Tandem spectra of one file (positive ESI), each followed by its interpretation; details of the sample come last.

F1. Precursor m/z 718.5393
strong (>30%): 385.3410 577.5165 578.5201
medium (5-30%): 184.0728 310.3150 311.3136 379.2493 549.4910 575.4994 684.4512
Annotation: Ion formula C39H77NO8P+; adduct and structure open. Likely class: Glycerophospholipids. Estimated probability 1.00. Observed at 7.4 min.
Peak assignments: 577.5165 = C37H69O4+; 379.2493 = C22H35O5+; 184.0728 = C5H15NO4P+

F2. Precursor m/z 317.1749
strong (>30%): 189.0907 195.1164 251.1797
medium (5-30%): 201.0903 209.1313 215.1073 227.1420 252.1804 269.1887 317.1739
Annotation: Ion formula C19H25O4+; adduct and structure open. Estimated probability 0.98. Observed at 4.7 min.
Peak assignments: 317.1739 = precursor; 227.1420 = C16H19O+ (C3H6O3 lost); 215.1073 = C14H15O2+; 209.1313 = C16H17+; 201.0903 = C13H13O2+; 195.1164 = C15H15+; 189.0907 = C12H13O2+

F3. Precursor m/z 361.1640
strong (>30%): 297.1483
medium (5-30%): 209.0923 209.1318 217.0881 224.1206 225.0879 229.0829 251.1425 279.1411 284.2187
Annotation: Ion formula C20H25O6+; adduct and structure open. Estimated probability 0.98. Observed at 3.7 min.
Peak assignments: 297.1483 = C19H21O3+ (CH2O2 + H2O lost); 251.1425 = C18H19O+; 209.1318 = C16H17+

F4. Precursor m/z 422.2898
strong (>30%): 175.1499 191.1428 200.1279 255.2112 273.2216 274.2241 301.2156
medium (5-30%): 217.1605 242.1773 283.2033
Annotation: Ion formula C24H40NO5+; adduct and structure open. Estimated probability 0.99. Observed at 6.0 min.
Peak assignments: 301.2156 = C20H29O2+; 273.2216 = C19H29O+; 255.2112 = C19H27+; 200.1279 = C10H18NO3+; 191.1428 = C13H19O+

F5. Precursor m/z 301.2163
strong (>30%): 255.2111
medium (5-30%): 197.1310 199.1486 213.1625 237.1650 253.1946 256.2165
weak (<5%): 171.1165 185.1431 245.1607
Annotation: Ion formula C20H29O2+; adduct and structure open. Estimated probability 0.97. Observed at 6.8 min.
Peak assignments: 255.2111 = C19H27+ (CH2O2 lost); 253.1946 = C19H25+ (CH4O2 lost); 199.1486 = C15H19+; 171.1165 = C13H15+

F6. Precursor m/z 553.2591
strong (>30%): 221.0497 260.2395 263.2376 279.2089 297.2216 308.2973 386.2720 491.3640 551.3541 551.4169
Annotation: Unknown. Observed at 9.1 min.

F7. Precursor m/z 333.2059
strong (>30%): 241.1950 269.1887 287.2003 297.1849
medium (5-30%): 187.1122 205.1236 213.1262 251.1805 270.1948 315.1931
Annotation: Likely formula C20H28O4 ([M+H]+, ion C20H29O4+). Estimated probability 0.98. Observed at 5.4 min.
Peak assignments: 297.1849 = C20H25O2+ (2 H2O lost); 287.2003 = C19H27O2+ (CH2O2 lost); 269.1887 = C19H25O+ (CH2O2 + H2O lost); 241.1950 = C18H25+ (C2H4O4 lost); 213.1262 = C15H17O+; 187.1122 = C13H15O+

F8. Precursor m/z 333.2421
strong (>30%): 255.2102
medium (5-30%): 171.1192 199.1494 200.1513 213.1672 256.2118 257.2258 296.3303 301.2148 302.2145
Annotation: Ion formula C21H33O3+; adduct and structure open. Estimated probability 0.97. Observed at 6.8 min.
Peak assignments: 301.2148 = C20H29O2+ (CH4O lost); 257.2258 = C19H29+ (C2H4O3 lost); 255.2102 = C19H27+ (C2H6O3 lost)

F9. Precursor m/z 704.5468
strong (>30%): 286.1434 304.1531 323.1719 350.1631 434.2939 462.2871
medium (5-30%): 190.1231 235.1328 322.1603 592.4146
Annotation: Not annotated. Observed at 11.2 min.

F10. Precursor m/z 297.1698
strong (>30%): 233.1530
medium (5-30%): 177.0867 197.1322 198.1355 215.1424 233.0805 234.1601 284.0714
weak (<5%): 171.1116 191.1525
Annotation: Ion formula C16H25O5+; adduct and structure open. Estimated probability 0.94. Observed at 4.1 min.
Peak assignments: 234.1601 = C15H22O2+•; 233.1530 = C15H21O2+ (CH2O2 + H2O lost); 215.1424 = C15H19O+ (CH6O4 lost); 197.1322 = C15H17+

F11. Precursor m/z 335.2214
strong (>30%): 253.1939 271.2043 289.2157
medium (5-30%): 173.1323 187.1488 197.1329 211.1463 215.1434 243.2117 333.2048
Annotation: Likely formula C20H30O4 ([M+H]+, ion C20H31O4+). Estimated probability 0.96. Observed at 4.6 min.
Peak assignments: 289.2157 = C19H29O2+ (CH2O2 lost); 271.2043 = C19H27O+ (CH2O2 + H2O lost); 253.1939 = C19H25+ (CH6O4 lost); 243.2117 = C18H27+ (C2H4O4 lost); 215.1434 = C15H19O+; 187.1488 = C14H19+; 173.1323 = C13H17+

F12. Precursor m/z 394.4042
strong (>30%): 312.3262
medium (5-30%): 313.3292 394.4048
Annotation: Likely formula C26H51NO ([M+H]+, ion C26H52NO+). Likely class: Fatty Acyls. Estimated probability 0.94. Observed at 10.2 min.
Peak assignments: 394.4048 = precursor; 312.3262 = C20H42NO+ (C6H10 lost)
Chance of each structure for C26H51NO [M+H]+: CCCCCCCCCCCCCCCCCCCC(=O)NC1CCCCC1 (in silico) 0.17; something else 0.83

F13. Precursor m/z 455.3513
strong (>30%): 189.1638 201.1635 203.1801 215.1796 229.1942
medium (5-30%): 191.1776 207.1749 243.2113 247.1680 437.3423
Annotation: Ion formula C30H47O3+; adduct and structure open. Estimated probability 1.00. Observed at 7.3 min.
Peak assignments: 437.3423 = C30H45O2+ (H2O lost); 247.1680 = C16H23O2+; 243.2113 = C18H27+; 229.1942 = C17H25+; 215.1796 = C16H23+; 207.1749 = C14H23O+; 203.1801 = C15H23+; 201.1635 = C15H21+; 189.1638 = C14H21+

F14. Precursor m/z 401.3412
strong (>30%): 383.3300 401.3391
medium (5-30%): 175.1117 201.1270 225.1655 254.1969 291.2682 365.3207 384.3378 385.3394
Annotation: Ion formula C27H45O2+; adduct and structure open. Estimated probability 1.00. Observed at 9.0 min.
Peak assignments: 401.3391 = precursor; 384.3378 = C27H44O+•; 383.3300 = C27H43O+ (H2O lost); 365.3207 = C27H41+ (2 H2O lost); 291.2682 = C20H35O+; 201.1270 = C14H17O+; 175.1117 = C12H15O+
Chance of each structure for C27H44O2 [M+H]+: alfacalcidol, C=C1C(=CC=C2CCCC3(C)C2CCC3C(C)CCCC(C)C)CC(O)CC1O 0.46; Calcidiol, C=C1CCC(O)CC1=CC=C1CCCC2(C)C1CCC2C(C)CCCC(C)(C)O 0.10; cholesta-5,7-dien-3beta,25-diol, CC(CCCC(C)(C)O)C1CCC2C3=CC=C4CC(O)CCC4(C)C3CCC21C 0.08; something else 0.36

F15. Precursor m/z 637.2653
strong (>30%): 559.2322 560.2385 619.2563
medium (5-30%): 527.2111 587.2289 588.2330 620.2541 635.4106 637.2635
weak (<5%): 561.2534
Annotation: Likely formula C36H36N4O7 ([M+H]+, ion C36H37N4O7+). Likely class: Tetrapyrroles and derivatives. Estimated probability 0.91. Observed at 8.1 min.
Peak assignments: 637.2635 = precursor; 619.2563 = C36H35N4O6+ (H2O lost); 587.2289 = C35H31N4O5+ (CH6O2 lost); 559.2322 = C34H31N4O4+ (C2H6O3 lost)

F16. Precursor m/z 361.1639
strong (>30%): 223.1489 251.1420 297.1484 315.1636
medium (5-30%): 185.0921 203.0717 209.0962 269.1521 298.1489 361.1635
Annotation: Ion formula C20H25O6+; adduct and structure open. Estimated probability 0.99. Observed at 3.8 min.
Peak assignments: 361.1635 = precursor; 297.1484 = C19H21O3+ (CH2O2 + H2O lost); 269.1521 = C18H21O2+ (C2H4O4 lost); 251.1420 = C18H19O+; 223.1489 = C17H19+; 209.0962 = C15H13O+

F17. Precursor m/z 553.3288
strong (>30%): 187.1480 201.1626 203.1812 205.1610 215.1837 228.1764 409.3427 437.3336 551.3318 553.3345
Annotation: Unknown. Observed at 5.6 min.

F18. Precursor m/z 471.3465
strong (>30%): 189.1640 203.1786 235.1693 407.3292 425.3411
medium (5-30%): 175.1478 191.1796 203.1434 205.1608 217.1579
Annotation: Ion formula C30H47O4+; adduct and structure open. Estimated probability 1.00. Observed at 7.4 min.
Peak assignments: 425.3411 = C29H45O2+ (CH2O2 lost); 407.3292 = C29H43O+ (CH2O2 + H2O lost); 235.1693 = C15H23O2+; 217.1579 = C15H21O+; 203.1786 = C15H23+; 203.1434 = C14H19O+; 191.1796 = C14H23+; 189.1640 = C14H21+; 175.1478 = C13H19+

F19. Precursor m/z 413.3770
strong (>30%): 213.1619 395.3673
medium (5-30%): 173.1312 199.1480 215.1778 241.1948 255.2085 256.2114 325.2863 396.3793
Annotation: Ion formula C29H49O+; adduct and structure open. Estimated probability 0.99. Observed at 8.7 min.
Peak assignments: 395.3673 = C29H47+ (H2O lost); 241.1948 = C18H25+; 199.1480 = C15H19+

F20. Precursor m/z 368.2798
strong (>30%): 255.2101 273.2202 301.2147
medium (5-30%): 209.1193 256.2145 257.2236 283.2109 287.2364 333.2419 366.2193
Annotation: Likely formula C21H34O4 ([M+NH4]+, ion C21H38NO4+). Estimated probability 0.95. Observed at 6.7 min.
Peak assignments: 333.2419 = C21H33O3+ (H2O + NH3 lost); 301.2147 = C20H29O2+ (CH9NO2 lost); 287.2364 = C20H31O+ (CH7NO3 lost); 273.2202 = C19H29O+ (C2H9NO3 lost); 255.2101 = C19H27+

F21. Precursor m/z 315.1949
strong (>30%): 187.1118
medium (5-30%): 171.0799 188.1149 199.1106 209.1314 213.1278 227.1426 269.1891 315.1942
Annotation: Putatively 1,4a-dimethyl-9-oxo-7-propan-2-yl-3,4,10,10a-tetrahydro-2H-phenanthrene-1-carboxylic acid (C20H26O3, [M+H]+): CC(C)c1ccc2c(c1)C(=O)CC1C(C)(C(=O)O)CCCC21C No standard was run, so an isomer is possible. (Lipids and lipid-like molecules / Prenol lipids). Observed at 6.3 min.
Peak assignments: 315.1942 = precursor; 269.1891 = C19H25O+ (CH2O2 lost); 227.1426 = C16H19O+ (C4H8O2 lost); 213.1278 = C15H17O+; 209.1314 = C16H17+; 199.1106 = C14H15O+; 187.1118 = C13H15O+; 171.0799 = C12H11O+

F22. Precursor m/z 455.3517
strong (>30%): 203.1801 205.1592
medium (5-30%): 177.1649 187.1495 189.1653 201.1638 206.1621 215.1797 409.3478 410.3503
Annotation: Ion formula C30H47O3+; adduct and structure open. Likely class: Prenol lipids. Estimated probability 1.00. Observed at 6.7 min.
Peak assignments: 409.3478 = C29H45O+ (CH2O2 lost); 215.1797 = C16H23+; 205.1592 = C14H21O+; 203.1801 = C15H23+; 201.1638 = C15H21+

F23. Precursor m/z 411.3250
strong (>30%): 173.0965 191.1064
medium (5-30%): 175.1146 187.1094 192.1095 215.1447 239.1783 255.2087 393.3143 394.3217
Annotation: Likely formula C28H42O2 ([M+H]+, ion C28H43O2+). Estimated probability 0.90. Observed at 8.5 min.
Peak assignments: 394.3217 = C28H42O+•; 393.3143 = C28H41O+ (H2O lost); 239.1783 = C18H23+; 191.1064 = C12H15O2+; 173.0965 = C12H13O+
Chance of each structure: C=C(CCC(C)C1CCC2C3=C(CCC21C)C1(C)CCC(O)CC1=CC3=O)C(C)C as [M+H]+ (in silico) 0.18; Ergosterol peroxide, CC(C)C(C)C=CC(C)C1CCC2C1(C)CCC1C23C=CC2(CC(O)CCC12C)OO3 as [M+H-H2O]+ 0.13; something else 0.69

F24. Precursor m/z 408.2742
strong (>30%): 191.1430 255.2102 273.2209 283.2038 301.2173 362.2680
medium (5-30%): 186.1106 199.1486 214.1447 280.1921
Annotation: Ion formula C23H38NO5+; adduct and structure open. Estimated probability 0.97. Observed at 5.7 min.
Peak assignments: 362.2680 = C22H36NO3+ (CH2O2 lost); 301.2173 = C20H29O2+; 273.2209 = C19H29O+; 255.2102 = C19H27+; 199.1486 = C15H19+; 191.1430 = C13H19O+

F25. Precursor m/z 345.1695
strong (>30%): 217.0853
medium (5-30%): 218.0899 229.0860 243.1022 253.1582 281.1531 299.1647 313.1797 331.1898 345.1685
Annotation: Ion formula C20H25O5+; adduct and structure open. Likely class: Prenol lipids. Estimated probability 1.00. Observed at 4.9 min.
Peak assignments: 345.1685 = precursor; 299.1647 = C19H23O3+ (CH2O2 lost); 281.1531 = C19H21O2+ (CH2O2 + H2O lost); 253.1582 = C18H21O+ (C2H4O4 lost); 243.1022 = C15H15O3+; 229.0860 = C14H13O3+; 217.0853 = C13H13O3+

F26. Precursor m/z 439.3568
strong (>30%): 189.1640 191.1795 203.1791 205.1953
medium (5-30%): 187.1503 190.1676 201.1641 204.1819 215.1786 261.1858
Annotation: Ion formula C30H47O2+; adduct and structure open. Estimated probability 1.00. Observed at 7.9 min.
Peak assignments: 261.1858 = C17H25O2+; 215.1786 = C16H23+; 205.1953 = C15H25+; 203.1791 = C15H23+; 201.1641 = C15H21+; 191.1795 = C14H23+; 189.1640 = C14H21+

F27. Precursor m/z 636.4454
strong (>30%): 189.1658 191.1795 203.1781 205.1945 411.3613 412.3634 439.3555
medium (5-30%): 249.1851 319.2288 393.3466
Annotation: Ion formula C36H62NO8+; adduct and structure open. Likely class: Prenol lipids. Estimated probability 1.00. Observed at 6.3 min.
Peak assignments: 439.3555 = C30H47O2+; 411.3613 = C29H47O+; 319.2288 = C23H29N+•; 249.1851 = C16H25O2+; 205.1945 = C15H25+; 191.1795 = C14H23+

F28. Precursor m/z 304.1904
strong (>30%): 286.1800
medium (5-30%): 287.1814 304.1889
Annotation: Ion formula C18H26NO3+; adduct and structure open. Estimated probability 1.00. Observed at 3.4 min.
Peak assignments: 304.1889 = precursor; 286.1800 = C18H24NO2+ (H2O lost)

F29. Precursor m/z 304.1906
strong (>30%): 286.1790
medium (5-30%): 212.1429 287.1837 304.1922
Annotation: Ion formula C18H26NO3+; adduct and structure open. Estimated probability 1.00. Observed at 3.4 min.
Peak assignments: 304.1922 = precursor; 286.1790 = C18H24NO2+ (H2O lost); 212.1429 = C15H18N+ (C3H8O3 lost)

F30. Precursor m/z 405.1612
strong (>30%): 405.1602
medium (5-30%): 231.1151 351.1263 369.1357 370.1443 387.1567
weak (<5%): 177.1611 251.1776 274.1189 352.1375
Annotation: No confident match or formula. Observed at 6.2 min.

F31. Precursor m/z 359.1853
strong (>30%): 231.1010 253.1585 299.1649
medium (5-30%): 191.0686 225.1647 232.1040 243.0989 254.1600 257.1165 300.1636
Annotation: Likely formula C21H26O5 ([M+H]+, ion C21H27O5+). Likely class: Prenol lipids. Estimated probability 0.94. Observed at 5.5 min.
Peak assignments: 299.1649 = C19H23O3+ (C2H4O2 lost); 257.1165 = C16H17O3+; 253.1585 = C18H21O+; 231.1010 = C14H15O3+
Chance of each structure for C21H26O5 [M+H]+: COC(=O)C1(C)CCCC2(C)c3ccc(C(C)C(=O)O)cc3C(=O)CC12 (in silico) 0.08; COC(=O)C1(C)CCCC2(C)c3cc(OC)cc4c3C(CC12)OC(=O)C4 0.03; COC(=O)C(C)c1ccc2c(c1)C(=O)CC1C(C)(C(=O)O)CCCC21C (in silico) 0.03; something else 0.86

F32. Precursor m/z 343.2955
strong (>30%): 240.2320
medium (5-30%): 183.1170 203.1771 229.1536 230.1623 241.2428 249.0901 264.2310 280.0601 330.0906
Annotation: Ion formula C19H39N2O3+; adduct and structure open. Likely class: Carboxylic acids and derivatives. Estimated probability 0.93. Observed at 5.2 min.
Peak assignments: 264.2310 = C17H30NO+ (C2H9NO2 lost); 240.2320 = C15H30NO+; 229.1536 = C11H21N2O3+; 183.1170 = C14H15+

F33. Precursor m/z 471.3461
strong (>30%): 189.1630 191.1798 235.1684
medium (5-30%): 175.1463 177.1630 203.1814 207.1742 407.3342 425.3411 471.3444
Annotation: Likely formula C30H46O4 ([M+H]+, ion C30H47O4+). Likely class: Prenol lipids. Estimated probability 0.95. Observed at 7.3 min.
Peak assignments: 471.3444 = precursor; 425.3411 = C29H45O2+ (CH2O2 lost); 235.1684 = C15H23O2+; 207.1742 = C14H23O+; 191.1798 = C14H23+; 189.1630 = C14H21+; 177.1630 = C13H21+

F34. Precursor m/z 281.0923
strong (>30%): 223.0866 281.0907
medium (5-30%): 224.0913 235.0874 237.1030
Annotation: Formula C16H12N2O3 ([M+H]+), rings plus double bonds: 12. No structure assigned. Observed at 4.0 min.
Peak assignments: 281.0907 = precursor; 237.1030 = C15H13N2O+ (CO2 lost); 235.0874 = C15H11N2O+ (CH2O2 lost); 223.0866 = C14H11N2O+ (C2H2O2 lost)

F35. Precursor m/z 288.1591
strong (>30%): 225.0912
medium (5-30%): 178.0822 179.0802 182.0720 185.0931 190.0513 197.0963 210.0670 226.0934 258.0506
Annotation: Ion formula C17H22NO3+; adduct and structure open. Estimated probability 0.98. Observed at 2.8 min.
Peak assignments: 225.0912 = C15H13O2+ (C2H9NO lost); 210.0670 = C14H10O2+•; 197.0963 = C14H13O+ (C3H9NO2 lost); 182.0720 = C13H10O+•

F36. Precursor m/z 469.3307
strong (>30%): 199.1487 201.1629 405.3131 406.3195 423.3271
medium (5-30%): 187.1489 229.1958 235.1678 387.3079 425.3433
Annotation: Ion formula C30H45O4+; adduct and structure open. Estimated probability 0.99. Observed at 6.8 min.
Peak assignments: 423.3271 = C29H43O2+ (CH2O2 lost); 405.3131 = C29H41O+ (CH2O2 + H2O lost); 229.1958 = C17H25+; 201.1629 = C15H21+; 199.1487 = C15H19+; 187.1489 = C14H19+

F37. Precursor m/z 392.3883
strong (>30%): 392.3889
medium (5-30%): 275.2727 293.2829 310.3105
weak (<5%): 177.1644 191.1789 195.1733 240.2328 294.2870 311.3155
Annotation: Likely formula C26H49NO ([M+H]+, ion C26H50NO+). Estimated probability 0.92. Observed at 9.8 min.
Peak assignments: 392.3889 = precursor; 310.3105 = C20H40NO+ (C6H10 lost); 293.2829 = C20H37O+ (C6H13N lost); 275.2727 = C20H35+; 240.2328 = C15H30NO+; 195.1733 = C13H23O+; 191.1789 = C14H23+; 177.1644 = C13H21+

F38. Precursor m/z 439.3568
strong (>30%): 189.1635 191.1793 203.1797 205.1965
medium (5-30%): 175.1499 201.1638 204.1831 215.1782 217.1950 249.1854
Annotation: Ion formula C30H47O2+; adduct and structure open. Likely class: Prenol lipids. Estimated probability 1.00. Observed at 7.9 min.
Peak assignments: 249.1854 = C16H25O2+; 217.1950 = C16H25+; 215.1782 = C16H23+; 203.1797 = C15H23+; 201.1638 = C15H21+; 191.1793 = C14H23+; 189.1635 = C14H21+

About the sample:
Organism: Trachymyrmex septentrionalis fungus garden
MS platform: maXis
Method: C18 reversed phase, ESI, maXis Q-TOF
Material: fungus garden
Extract: dichloromethane/methanol
Title: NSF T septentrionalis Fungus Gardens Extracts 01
